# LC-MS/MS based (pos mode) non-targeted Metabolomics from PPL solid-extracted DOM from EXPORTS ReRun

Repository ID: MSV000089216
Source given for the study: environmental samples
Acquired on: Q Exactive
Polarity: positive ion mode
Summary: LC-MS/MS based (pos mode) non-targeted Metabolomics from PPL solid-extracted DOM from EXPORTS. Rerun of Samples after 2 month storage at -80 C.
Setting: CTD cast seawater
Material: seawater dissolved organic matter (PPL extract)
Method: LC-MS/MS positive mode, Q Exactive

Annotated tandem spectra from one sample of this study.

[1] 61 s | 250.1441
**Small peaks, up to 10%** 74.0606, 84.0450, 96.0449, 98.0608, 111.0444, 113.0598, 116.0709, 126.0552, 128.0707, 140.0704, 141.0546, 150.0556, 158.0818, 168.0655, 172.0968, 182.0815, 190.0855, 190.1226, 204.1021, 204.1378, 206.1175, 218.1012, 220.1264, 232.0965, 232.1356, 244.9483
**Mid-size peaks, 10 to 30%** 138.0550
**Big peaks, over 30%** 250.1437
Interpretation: Composition C14H20NO3+; not identified further. Estimated probability 0.99.
Peaks: 74.0606: C3H8NO+; 84.0450: C4H6NO+; 96.0449: C5H6NO+; 98.0608: C5H8NO+; 111.0444: C6H7O2+; 113.0598: C6H9O2+; 116.0709: C5H10NO2+; 126.0552: C6H8NO2+; 128.0707: C6H10NO2+; 138.0550: C7H8NO2+; 140.0704: C7H10NO2+; 141.0546: C7H9O3+; 150.0556: C8H8NO2+; 158.0818: C7H12NO3+; 168.0655: C8H10NO3+; 172.0968: C8H14NO3+; 182.0815: C9H12NO3+; 190.1226: C12H16NO+; 204.1021: C12H14NO2+; 206.1175: C12H16NO2+; 250.1437: C14H20NO3+ (precursor)

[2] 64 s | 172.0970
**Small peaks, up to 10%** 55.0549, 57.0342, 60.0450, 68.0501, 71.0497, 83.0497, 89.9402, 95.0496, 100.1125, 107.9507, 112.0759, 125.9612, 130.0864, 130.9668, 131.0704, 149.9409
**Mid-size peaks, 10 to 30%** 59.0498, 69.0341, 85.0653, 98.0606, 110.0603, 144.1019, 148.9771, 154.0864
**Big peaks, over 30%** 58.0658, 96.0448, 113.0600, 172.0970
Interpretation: Composition C8H14NO3+; not identified further. Estimated probability 0.99.
Peaks: 55.0549: C4H7+; 57.0342: C3H5O+; 58.0658: C3H8N+; 59.0498: C3H7O+; 60.0450: C2H6NO+; 68.0501: C4H6N+; 69.0341: C4H5O+; 71.0497: C4H7O+; 83.0497: C5H7O+; 85.0653: C5H9O+; 95.0496: C6H7O+; 96.0448: C5H6NO+; 98.0606: C5H8NO+; 100.1125: C6H14N+; 110.0603: C6H8NO+; 112.0759: C6H10NO+; 113.0600: C6H9O2+; 130.0864: C6H12NO2+; 131.0704: C6H11O3+; 144.1019: C7H14NO2+; 154.0864: C8H12NO2+; 172.0970: C8H14NO3+ (precursor)

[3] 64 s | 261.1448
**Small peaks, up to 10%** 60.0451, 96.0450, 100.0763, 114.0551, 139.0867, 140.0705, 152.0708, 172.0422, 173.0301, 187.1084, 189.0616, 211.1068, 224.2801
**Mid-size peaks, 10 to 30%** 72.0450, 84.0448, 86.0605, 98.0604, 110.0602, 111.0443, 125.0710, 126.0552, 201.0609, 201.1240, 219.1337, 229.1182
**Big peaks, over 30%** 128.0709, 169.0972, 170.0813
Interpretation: Likely formula C11H20N2O5 ([M+H]+, ion C11H21N2O5+). Estimated probability 0.95.
Peaks: 60.0451: C2H6NO+; 72.0450: C3H6NO+; 84.0448: C4H6NO+; 86.0605: C4H8NO+; 96.0450: C5H6NO+; 98.0604: C5H8NO+; 100.0763: C5H10NO+; 110.0602: C6H8NO+; 111.0443: C6H7O2+; 114.0551: C5H8NO2+; 125.0710: C6H9N2O+; 126.0552: C6H8NO2+; 128.0709: C6H10NO2+; 139.0867: C7H11N2O+; 140.0705: C7H10NO2+; 152.0708: C8H10NO2+; 169.0972: C8H13N2O2+; 170.0813: C8H12NO3+; 187.1084: C8H15N2O3+; 201.1240: C9H17N2O3+; 229.1182: C10H17N2O4+

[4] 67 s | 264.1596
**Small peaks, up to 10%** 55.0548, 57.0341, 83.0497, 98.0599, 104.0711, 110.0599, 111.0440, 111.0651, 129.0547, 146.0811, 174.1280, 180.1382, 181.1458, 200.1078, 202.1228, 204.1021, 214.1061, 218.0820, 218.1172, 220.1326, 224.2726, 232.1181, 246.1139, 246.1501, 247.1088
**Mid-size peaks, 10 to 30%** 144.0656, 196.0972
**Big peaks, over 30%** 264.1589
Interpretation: Composition C15H22NO3+; not identified further. Estimated probability 0.95.
Peaks: 55.0548: C4H7+; 57.0341: C3H5O+; 83.0497: C5H7O+; 98.0599: C5H8NO+; 104.0711: C4H10NO2+; 110.0599: C6H8NO+; 111.0440: C6H7O2+; 129.0547: C6H9O3+; 144.0656: C6H10NO3+; 146.0811: C6H12NO3+; 174.1280: C12H16N+; 180.1382: C11H18NO+; 196.0972: C10H14NO3+; 200.1078: C13H14NO+; 202.1228: C13H16NO+; 204.1021: C12H14NO2+; 246.1501: C15H20NO2+; 264.1589: C15H22NO3+ (precursor)

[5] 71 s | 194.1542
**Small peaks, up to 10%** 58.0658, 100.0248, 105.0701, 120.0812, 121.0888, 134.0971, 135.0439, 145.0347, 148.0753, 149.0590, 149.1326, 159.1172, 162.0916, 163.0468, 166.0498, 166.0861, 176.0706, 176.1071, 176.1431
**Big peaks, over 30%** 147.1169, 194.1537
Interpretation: Composition C12H20NO+; not identified further. Estimated probability 0.91.
Peaks: 58.0658: C3H8N+; 105.0701: C8H9+; 121.0888: C8H11N+•; 147.1169: C11H15+; 159.1172: C12H15+; 194.1537: C12H20NO+ (precursor)

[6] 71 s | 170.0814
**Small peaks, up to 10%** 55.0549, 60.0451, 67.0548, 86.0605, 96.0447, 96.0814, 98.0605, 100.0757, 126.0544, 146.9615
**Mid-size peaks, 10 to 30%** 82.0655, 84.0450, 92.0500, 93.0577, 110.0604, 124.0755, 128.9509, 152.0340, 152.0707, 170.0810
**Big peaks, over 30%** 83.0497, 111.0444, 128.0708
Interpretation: Composition C8H12NO3+; not identified further. Estimated probability 1.00.
Peaks: 55.0549: C4H7+; 60.0451: C2H6NO+; 67.0548: C5H7+; 82.0655: C5H8N+; 83.0497: C5H7O+; 84.0450: C4H6NO+; 86.0605: C4H8NO+; 92.0500: C6H6N+; 93.0577: C6H7N+•; 96.0447: C5H6NO+; 96.0814: C6H10N+; 98.0605: C5H8NO+; 100.0757: C5H10NO+; 110.0604: C6H8NO+; 111.0444: C6H7O2+; 124.0755: C7H10NO+; 128.0708: C6H10NO2+; 152.0707: C8H10NO2+; 170.0810: C8H12NO3+ (precursor)

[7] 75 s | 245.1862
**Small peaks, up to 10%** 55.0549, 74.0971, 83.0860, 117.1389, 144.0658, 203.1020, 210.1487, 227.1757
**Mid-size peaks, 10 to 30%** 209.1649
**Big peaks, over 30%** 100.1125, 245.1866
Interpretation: Likely formula C12H24N2O3 ([M+H]+, ion C12H25N2O3+). Estimated probability 0.98.
Possible structures for C12H24N2O3 [M+H]+ (probability): 6-(6-aminohexylamino)-6-oxohexanoic acid, NCCCCCCNC(=O)CCCCC(=O)O (in silico), p=22%; other, p=78%
Peaks: 55.0549: C4H7+; 74.0971: C4H12N+; 83.0860: C6H11+; 100.1125: C6H14N+; 117.1389: C6H17N2+; 209.1649: C12H21N2O+; 227.1757: C12H23N2O2+; 245.1866: C12H25N2O3+ (precursor)

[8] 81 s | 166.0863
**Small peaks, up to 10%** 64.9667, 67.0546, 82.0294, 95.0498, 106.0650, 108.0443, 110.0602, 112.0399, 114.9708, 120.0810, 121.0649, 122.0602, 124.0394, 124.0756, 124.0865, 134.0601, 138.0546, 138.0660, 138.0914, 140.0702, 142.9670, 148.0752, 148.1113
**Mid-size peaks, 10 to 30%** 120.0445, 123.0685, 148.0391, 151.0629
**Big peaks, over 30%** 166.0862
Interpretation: Composition C9H12NO2+; not identified further. Estimated probability 1.00.
Peaks: 67.0546: C5H7+; 82.0294: C4H4NO+; 95.0498: C6H7O+; 106.0650: C7H8N+; 108.0443: C6H6NO+; 110.0602: C6H8NO+; 112.0399: C5H6NO2+; 120.0445: C7H6NO+; 120.0810: C8H10N+; 121.0649: C8H9O+; 122.0602: C7H8NO+; 123.0685: C7H9NO+•; 124.0394: C6H6NO2+; 124.0756: C7H10NO+; 134.0601: C8H8NO+; 138.0546: C7H8NO2+; 138.0914: C8H12NO+; 140.0702: C7H10NO2+; 151.0629: C8H9NO2+•; 166.0862: C9H12NO2+ (precursor)

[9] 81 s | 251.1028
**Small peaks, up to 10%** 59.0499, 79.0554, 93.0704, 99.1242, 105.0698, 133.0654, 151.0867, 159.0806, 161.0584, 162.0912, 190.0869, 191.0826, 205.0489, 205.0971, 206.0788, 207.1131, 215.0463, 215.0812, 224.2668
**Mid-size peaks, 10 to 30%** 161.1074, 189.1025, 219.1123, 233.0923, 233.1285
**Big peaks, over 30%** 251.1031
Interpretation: Composition C12H15N2O4+; not identified further. Estimated probability 1.00.
Peaks: 59.0499: C3H7O+; 79.0554: C6H7+; 93.0704: C7H9+; 105.0698: C8H9+; 133.0654: C9H9O+; 151.0867: C8H11N2O+; 159.0806: C11H11O+; 161.1074: C10H13N2+; 162.0912: C10H12NO+; 189.1025: C11H13N2O+; 190.0869: C11H12NO2+; 191.0826: C10H11N2O2+; 205.0971: C11H13N2O2+; 207.1131: C11H15N2O2+; 233.0923: C12H13N2O3+; 251.1031: C12H15N2O4+ (precursor)

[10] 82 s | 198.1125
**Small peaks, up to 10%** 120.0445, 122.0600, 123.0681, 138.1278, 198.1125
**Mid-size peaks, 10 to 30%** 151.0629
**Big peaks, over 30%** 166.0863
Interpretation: Likely formula C10H15NO3 ([M+H]+, ion C10H16NO3+). Estimated probability 0.98.
Peaks: 120.0445: C7H6NO+; 151.0629: C8H9NO2+•; 166.0863: C9H12NO2+; 198.1125: C10H16NO3+ (precursor)

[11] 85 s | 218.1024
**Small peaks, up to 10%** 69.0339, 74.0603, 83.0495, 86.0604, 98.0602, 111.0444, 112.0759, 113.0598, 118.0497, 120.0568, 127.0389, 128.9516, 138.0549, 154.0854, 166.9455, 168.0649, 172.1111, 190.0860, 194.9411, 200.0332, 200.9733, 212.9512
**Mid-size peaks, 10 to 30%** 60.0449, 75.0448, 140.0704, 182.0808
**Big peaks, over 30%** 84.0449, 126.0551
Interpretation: Composition C9H16NO5+; not identified further. Estimated probability 0.99.
Possible structures for C9H17NO6 [M+H-H2O]+ (probability): COCC1OC(O)C(NC(C)=O)C(O)C1O, p=16%; COC1C(CO)OC(O)C(NC(C)=O)C1O, p=5%; COC1C(O)C(CO)OC(O)C1NC(C)=O, p=3%; other, p=76%
Peaks: 60.0449: C2H6NO+; 69.0339: C4H5O+; 74.0603: C3H8NO+; 75.0448: C3H7O2+; 83.0495: C5H7O+; 84.0449: C4H6NO+; 86.0604: C4H8NO+; 98.0602: C5H8NO+; 111.0444: C6H7O2+; 113.0598: C6H9O2+; 118.0497: C4H8NO3+; 126.0551: C6H8NO2+; 127.0389: C6H7O3+; 138.0549: C7H8NO2+; 140.0704: C7H10NO2+; 182.0808: C9H12NO3+

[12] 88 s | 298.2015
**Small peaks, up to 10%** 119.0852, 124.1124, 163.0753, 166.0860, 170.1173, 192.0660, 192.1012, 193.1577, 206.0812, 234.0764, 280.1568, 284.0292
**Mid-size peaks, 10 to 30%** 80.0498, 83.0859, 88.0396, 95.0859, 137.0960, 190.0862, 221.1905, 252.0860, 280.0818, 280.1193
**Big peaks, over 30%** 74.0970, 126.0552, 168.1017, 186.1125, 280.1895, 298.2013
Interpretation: Composition C16H28NO4+; not identified further. Estimated probability 1.00.
Peaks: 74.0970: C4H12N+; 80.0498: C5H6N+; 83.0859: C6H11+; 88.0396: C3H6NO2+; 95.0859: C7H11+; 119.0852: C9H11+; 124.1124: C8H14N+; 126.0552: C6H8NO2+; 137.0960: C9H13O+; 163.0753: C10H11O2+; 166.0860: C9H12NO2+; 168.1017: C9H14NO2+; 170.1173: C9H16NO2+; 186.1125: C9H16NO3+; 221.1905: C15H25O+; 298.2013: C16H28NO4+ (precursor)

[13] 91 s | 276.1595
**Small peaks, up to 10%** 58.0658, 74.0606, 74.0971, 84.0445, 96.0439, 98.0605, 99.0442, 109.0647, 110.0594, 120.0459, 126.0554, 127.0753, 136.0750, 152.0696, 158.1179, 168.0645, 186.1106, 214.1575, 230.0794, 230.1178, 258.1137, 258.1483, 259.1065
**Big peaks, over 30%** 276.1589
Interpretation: Composition C16H22NO3+; not identified further. Estimated probability 0.95.
Possible structures for C16H21NO3 [M+H]+ (probability): CCN(CCO)Cc1cc(=O)oc2c(C)c(C)ccc12, p=5%; 1-butyl-6-oxo-2-phenylpiperidine-3-carboxylic acid, CCCCN1C(=O)CCC(C(=O)O)C1c1ccccc1, p=3%; CCN(CCO)Cc1cc(=O)oc2c(C)cc(C)cc12, p=3%; Annotine, CC12CC34C5CCCN3CC=CC4(O)C1CC5OC2=O, p=3%; other, p=86%
Peaks: 58.0658: C3H8N+; 74.0606: C3H8NO+; 74.0971: C4H12N+; 84.0445: C4H6NO+; 96.0439: C5H6NO+; 98.0605: C5H8NO+; 99.0442: C5H7O2+; 109.0647: C7H9O+; 126.0554: C6H8NO2+; 127.0753: C7H11O2+; 158.1179: C8H16NO2+; 230.1178: C14H16NO2+; 276.1589: C16H22NO3+ (precursor)

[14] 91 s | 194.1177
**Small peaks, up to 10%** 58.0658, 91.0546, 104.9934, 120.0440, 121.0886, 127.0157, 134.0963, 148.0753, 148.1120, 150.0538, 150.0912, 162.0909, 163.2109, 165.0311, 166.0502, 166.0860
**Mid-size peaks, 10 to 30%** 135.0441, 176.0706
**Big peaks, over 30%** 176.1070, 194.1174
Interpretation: Composition C11H16NO2+; not identified further. Estimated probability 1.00.
Peaks: 58.0658: C3H8N+; 91.0546: C7H7+; 120.0440: C7H6NO+; 134.0963: C9H12N+; 135.0441: C8H7O2+; 148.0753: C9H10NO+; 148.1120: C10H14N+; 150.0912: C9H12NO+; 166.0860: C9H12NO2+; 176.1070: C11H14NO+; 194.1174: C11H16NO2+ (precursor)

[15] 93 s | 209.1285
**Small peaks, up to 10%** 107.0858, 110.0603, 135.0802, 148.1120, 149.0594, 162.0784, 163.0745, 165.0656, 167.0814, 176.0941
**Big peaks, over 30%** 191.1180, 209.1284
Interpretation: Composition C11H17N2O2+; not identified further. Estimated probability 0.99.
Peaks: 110.0603: C6H8NO+; 148.1120: C10H14N+; 165.0656: C8H9N2O2+; 191.1180: C11H15N2O+; 209.1284: C11H17N2O2+ (precursor)

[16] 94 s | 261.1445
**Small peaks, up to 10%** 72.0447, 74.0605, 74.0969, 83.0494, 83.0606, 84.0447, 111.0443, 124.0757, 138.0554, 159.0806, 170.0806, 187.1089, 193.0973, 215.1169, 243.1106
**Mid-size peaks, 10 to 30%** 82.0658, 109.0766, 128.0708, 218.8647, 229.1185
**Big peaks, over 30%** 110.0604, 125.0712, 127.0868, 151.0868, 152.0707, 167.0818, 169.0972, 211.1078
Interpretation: Likely formula C11H20N2O5 ([M+H]+, ion C11H21N2O5+). Likely class: Organooxygen compounds. Estimated probability 0.99.
Peaks: 72.0447: C3H6NO+; 74.0605: C3H8NO+; 74.0969: C4H12N+; 82.0658: C5H8N+; 83.0494: C5H7O+; 83.0606: C4H7N2+; 84.0447: C4H6NO+; 109.0766: C6H9N2+; 110.0604: C6H8NO+; 111.0443: C6H7O2+; 124.0757: C7H10NO+; 125.0712: C6H9N2O+; 127.0868: C6H11N2O+; 128.0708: C6H10NO2+; 138.0554: C7H8NO2+; 151.0868: C8H11N2O+; 152.0707: C8H10NO2+; 167.0818: C8H11N2O2+; 169.0972: C8H13N2O2+; 187.1089: C8H15N2O3+; 193.0973: C10H13N2O2+; 211.1078: C10H15N2O3+; 229.1185: C10H17N2O4+

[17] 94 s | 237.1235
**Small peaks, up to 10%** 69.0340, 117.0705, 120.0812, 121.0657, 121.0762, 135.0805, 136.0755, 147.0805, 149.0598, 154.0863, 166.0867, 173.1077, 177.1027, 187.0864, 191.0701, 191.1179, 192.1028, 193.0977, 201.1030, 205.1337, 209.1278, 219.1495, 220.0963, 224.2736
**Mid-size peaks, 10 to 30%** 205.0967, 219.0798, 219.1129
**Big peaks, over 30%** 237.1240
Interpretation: Composition C12H17N2O3+; not identified further. Estimated probability 0.98.
Peaks: 69.0340: C4H5O+; 117.0705: C9H9+; 120.0812: C8H10N+; 121.0657: C8H9O+; 121.0762: C7H9N2+; 135.0805: C9H11O+; 136.0755: C8H10NO+; 147.0805: C10H11O+; 149.0598: C9H9O2+; 154.0863: C8H12NO2+; 166.0867: C9H12NO2+; 173.1077: C11H13N2+; 177.1027: C10H13N2O+; 187.0864: C11H11N2O+; 191.0701: C11H11O3+; 191.1179: C11H15N2O+; 192.1028: C11H14NO2+; 193.0977: C10H13N2O2+; 201.1030: C12H13N2O+; 219.1129: C12H15N2O2+; 237.1240: C12H17N2O3+ (precursor)

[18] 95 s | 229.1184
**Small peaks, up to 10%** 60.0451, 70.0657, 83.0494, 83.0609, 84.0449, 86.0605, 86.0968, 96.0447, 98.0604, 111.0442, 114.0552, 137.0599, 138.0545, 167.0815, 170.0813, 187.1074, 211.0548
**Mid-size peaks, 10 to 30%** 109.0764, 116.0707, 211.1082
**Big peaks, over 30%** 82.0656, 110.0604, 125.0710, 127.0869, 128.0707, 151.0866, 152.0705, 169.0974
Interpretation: Composition C10H17N2O4+; not identified further. Estimated probability 1.00.
Possible structures for C10H18N2O5 [M+H-H2O]+ (probability): CC(=O)NC1C(O)OC(C)C(O)C1NC(C)=O, p=5%; 2,4-diacetamido-2,4,6-trideoxy-altrose, CC(=O)NC1C(C)OC(O)C(NC(C)=O)C1O, p=5%; other, p=90%
Peaks: 60.0451: C2H6NO+; 70.0657: C4H8N+; 82.0656: C5H8N+; 83.0494: C5H7O+; 83.0609: C4H7N2+; 84.0449: C4H6NO+; 86.0605: C4H8NO+; 86.0968: C5H12N+; 96.0447: C5H6NO+; 98.0604: C5H8NO+; 109.0764: C6H9N2+; 110.0604: C6H8NO+; 111.0442: C6H7O2+; 114.0552: C5H8NO2+; 116.0707: C5H10NO2+; 125.0710: C6H9N2O+; 127.0869: C6H11N2O+; 128.0707: C6H10NO2+; 137.0599: C8H9O2+; 138.0545: C7H8NO2+; 151.0866: C8H11N2O+; 152.0705: C8H10NO2+; 167.0815: C8H11N2O2+; 169.0974: C8H13N2O2+; 170.0813: C8H12NO3+; 187.1074: C8H15N2O3+; 211.1082: C10H15N2O3+

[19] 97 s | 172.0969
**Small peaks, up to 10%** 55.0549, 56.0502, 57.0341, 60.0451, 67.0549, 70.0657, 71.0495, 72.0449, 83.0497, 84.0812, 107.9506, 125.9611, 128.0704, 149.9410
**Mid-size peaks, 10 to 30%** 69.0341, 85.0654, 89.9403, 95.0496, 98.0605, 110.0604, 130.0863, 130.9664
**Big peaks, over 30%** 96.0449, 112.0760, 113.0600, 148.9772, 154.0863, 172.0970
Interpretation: Composition C8H14NO3+; not identified further. Estimated probability 0.99.
Peaks: 55.0549: C4H7+; 57.0341: C3H5O+; 60.0451: C2H6NO+; 69.0341: C4H5O+; 70.0657: C4H8N+; 71.0495: C4H7O+; 72.0449: C3H6NO+; 83.0497: C5H7O+; 84.0812: C5H10N+; 85.0654: C5H9O+; 95.0496: C6H7O+; 96.0449: C5H6NO+; 98.0605: C5H8NO+; 110.0604: C6H8NO+; 112.0760: C6H10NO+; 113.0600: C6H9O2+; 130.0863: C6H12NO2+; 154.0863: C8H12NO2+; 172.0970: C8H14NO3+ (precursor)

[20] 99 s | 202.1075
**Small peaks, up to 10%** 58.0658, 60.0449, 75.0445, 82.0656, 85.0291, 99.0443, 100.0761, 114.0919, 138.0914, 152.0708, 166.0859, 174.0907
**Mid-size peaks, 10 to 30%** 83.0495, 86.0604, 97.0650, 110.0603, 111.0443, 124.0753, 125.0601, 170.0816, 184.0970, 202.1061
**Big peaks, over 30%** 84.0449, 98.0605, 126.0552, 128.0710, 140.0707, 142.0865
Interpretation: Composition C9H16NO4+; not identified further. Estimated probability 1.00.
Peaks: 58.0658: C3H8N+; 60.0449: C2H6NO+; 75.0445: C3H7O2+; 82.0656: C5H8N+; 83.0495: C5H7O+; 84.0449: C4H6NO+; 86.0604: C4H8NO+; 97.0650: C6H9O+; 98.0605: C5H8NO+; 99.0443: C5H7O2+; 100.0761: C5H10NO+; 110.0603: C6H8NO+; 111.0443: C6H7O2+; 114.0919: C6H12NO+; 124.0753: C7H10NO+; 125.0601: C7H9O2+; 126.0552: C6H8NO2+; 128.0710: C6H10NO2+; 140.0707: C7H10NO2+; 142.0865: C7H12NO2+; 152.0708: C8H10NO2+; 166.0859: C9H12NO2+; 170.0816: C8H12NO3+; 184.0970: C9H14NO3+; 202.1061: C9H16NO4+ (precursor)

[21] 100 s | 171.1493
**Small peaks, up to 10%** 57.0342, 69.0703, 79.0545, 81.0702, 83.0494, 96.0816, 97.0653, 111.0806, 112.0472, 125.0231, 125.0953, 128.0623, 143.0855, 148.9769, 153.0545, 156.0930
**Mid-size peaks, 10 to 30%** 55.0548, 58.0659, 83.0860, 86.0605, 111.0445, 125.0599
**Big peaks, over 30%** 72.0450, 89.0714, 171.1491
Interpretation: Likely formula C9H18N2O ([M+H]+, ion C9H19N2O+). Estimated probability 0.94.
Possible structures for C9H18N2O [M+H]+ (probability): 3-Cyclohexyl-1,1-dimethylurea, CN(C)C(=O)NC1CCCCC1, p=43%; other, p=57%
Peaks: 55.0548: C4H7+; 58.0659: C3H8N+; 72.0450: C3H6NO+; 79.0545: C6H7+; 83.0494: C5H7O+; 83.0860: C6H11+; 86.0605: C4H8NO+; 89.0714: C3H9N2O+; 96.0816: C6H10N+; 97.0653: C6H9O+; 171.1491: C9H19N2O+ (precursor)

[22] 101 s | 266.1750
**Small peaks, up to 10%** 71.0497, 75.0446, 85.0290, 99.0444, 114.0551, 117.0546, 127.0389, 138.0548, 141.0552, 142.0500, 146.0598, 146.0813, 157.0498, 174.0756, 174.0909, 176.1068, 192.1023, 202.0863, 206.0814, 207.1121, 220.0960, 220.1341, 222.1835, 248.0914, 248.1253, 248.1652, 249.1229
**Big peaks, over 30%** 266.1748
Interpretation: Composition C15H24NO3+; not identified further. Estimated probability 0.96.
Peaks: 71.0497: C4H7O+; 75.0446: C3H7O2+; 85.0290: C4H5O2+; 99.0444: C5H7O2+; 114.0551: C5H8NO2+; 117.0546: C5H9O3+; 127.0389: C6H7O3+; 138.0548: C7H8NO2+; 141.0552: C7H9O3+; 142.0500: C6H8NO3+; 146.0598: C9H8NO+; 146.0813: C6H12NO3+; 176.1068: C11H14NO+; 192.1023: C11H14NO2+; 220.1341: C13H18NO2+; 248.1652: C15H22NO2+; 266.1748: C15H24NO3+ (precursor)
